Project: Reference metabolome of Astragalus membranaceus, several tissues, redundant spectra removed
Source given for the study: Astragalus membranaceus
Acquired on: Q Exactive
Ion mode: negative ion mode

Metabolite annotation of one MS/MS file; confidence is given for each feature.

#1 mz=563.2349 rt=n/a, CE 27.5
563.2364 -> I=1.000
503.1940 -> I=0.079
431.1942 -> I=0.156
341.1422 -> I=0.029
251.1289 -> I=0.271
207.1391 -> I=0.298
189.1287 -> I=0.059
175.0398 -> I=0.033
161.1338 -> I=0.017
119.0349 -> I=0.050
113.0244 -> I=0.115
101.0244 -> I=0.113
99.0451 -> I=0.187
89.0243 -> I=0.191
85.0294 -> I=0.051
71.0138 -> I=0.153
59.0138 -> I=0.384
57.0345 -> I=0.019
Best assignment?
Peaks explained: 207.1391 C13H19O2-, 59.0138 C2H3O2-. Likely formula C25H40O14 ([M-H]-, ion C25H39O14-).

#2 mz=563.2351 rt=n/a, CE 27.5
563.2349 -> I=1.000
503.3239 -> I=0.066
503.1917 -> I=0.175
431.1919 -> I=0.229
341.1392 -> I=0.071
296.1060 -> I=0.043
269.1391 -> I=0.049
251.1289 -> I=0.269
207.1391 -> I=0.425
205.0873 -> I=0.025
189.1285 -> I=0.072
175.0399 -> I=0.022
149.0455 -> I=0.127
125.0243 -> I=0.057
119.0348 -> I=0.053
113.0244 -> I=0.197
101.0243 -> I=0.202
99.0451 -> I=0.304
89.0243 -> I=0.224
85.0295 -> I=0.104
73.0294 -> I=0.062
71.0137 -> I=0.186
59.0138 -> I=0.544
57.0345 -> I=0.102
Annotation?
Likely formula C25H40O14 ([M-H]-, ion C25H39O14-).

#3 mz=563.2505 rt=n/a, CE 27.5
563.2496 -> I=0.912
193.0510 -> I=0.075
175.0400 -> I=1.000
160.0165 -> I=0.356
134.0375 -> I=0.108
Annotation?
The ion is C29H39O11-.

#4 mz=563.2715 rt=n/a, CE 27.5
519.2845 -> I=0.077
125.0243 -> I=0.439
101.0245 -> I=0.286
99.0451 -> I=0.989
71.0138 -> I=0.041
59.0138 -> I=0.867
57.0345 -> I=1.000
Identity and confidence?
Likely formula C26H44O13 ([M-H]-, ion C26H43O13-).

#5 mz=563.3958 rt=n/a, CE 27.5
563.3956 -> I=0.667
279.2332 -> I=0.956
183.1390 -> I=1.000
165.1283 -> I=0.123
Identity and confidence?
Likely formula C33H56O7 ([M-H]-, ion C33H55O7-).

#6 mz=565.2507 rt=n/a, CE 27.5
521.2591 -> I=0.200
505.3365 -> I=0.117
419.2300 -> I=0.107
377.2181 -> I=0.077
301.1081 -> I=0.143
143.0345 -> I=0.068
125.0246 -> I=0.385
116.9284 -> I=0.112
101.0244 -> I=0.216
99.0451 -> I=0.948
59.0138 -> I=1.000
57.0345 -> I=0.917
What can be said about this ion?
Likely formula C25H42O14 ([M-H]-, ion C25H41O14-).

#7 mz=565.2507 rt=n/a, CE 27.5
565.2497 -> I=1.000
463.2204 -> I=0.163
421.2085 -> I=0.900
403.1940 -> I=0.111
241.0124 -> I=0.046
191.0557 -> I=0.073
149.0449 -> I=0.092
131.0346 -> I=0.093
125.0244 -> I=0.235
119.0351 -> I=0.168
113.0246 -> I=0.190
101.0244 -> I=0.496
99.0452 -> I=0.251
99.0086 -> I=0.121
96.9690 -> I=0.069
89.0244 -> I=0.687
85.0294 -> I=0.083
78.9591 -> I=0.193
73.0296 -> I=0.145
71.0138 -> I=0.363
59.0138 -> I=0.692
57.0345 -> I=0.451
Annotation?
Likely formula C25H42O14 ([M-H]-, ion C25H41O14-).

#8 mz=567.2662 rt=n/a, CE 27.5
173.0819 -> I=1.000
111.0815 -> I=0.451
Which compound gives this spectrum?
Ion C25H43O14-; neutral C24H42O12, RDBE 4; structure open.

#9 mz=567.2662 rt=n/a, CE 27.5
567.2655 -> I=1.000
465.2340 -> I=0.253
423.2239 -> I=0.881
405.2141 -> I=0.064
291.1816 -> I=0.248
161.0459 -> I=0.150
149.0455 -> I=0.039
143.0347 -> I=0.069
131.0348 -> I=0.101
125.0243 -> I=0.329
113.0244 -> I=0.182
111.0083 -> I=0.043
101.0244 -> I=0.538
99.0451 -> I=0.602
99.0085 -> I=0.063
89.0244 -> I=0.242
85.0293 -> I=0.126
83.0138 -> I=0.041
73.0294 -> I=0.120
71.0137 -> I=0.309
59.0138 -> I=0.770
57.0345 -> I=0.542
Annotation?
Likely formula C25H44O14 ([M-H]-, ion C25H43O14-).

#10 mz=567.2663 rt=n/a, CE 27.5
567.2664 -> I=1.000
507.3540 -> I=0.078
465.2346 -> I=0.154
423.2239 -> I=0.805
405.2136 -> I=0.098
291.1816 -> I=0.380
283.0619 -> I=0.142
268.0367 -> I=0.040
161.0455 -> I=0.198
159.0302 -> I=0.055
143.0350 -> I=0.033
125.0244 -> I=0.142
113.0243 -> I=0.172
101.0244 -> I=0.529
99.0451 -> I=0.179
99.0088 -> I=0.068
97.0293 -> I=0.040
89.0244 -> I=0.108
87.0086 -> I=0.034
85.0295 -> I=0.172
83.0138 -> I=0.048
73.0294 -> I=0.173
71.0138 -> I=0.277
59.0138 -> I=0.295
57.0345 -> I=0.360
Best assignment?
Likely formula C25H44O14 ([M-H]-, ion C25H43O14-).

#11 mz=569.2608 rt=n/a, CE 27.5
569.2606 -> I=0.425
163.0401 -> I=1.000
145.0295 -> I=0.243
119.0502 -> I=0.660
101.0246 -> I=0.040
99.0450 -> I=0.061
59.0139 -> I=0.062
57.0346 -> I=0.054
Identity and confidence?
The ion is C28H41O12-.

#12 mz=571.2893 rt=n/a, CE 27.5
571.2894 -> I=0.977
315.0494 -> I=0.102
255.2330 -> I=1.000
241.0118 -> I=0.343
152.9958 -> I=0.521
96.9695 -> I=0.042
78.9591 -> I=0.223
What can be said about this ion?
LPI 16:0, C25H49O12P, [M-H]-; lysophosphatidylinositol by its class-specific fragments.
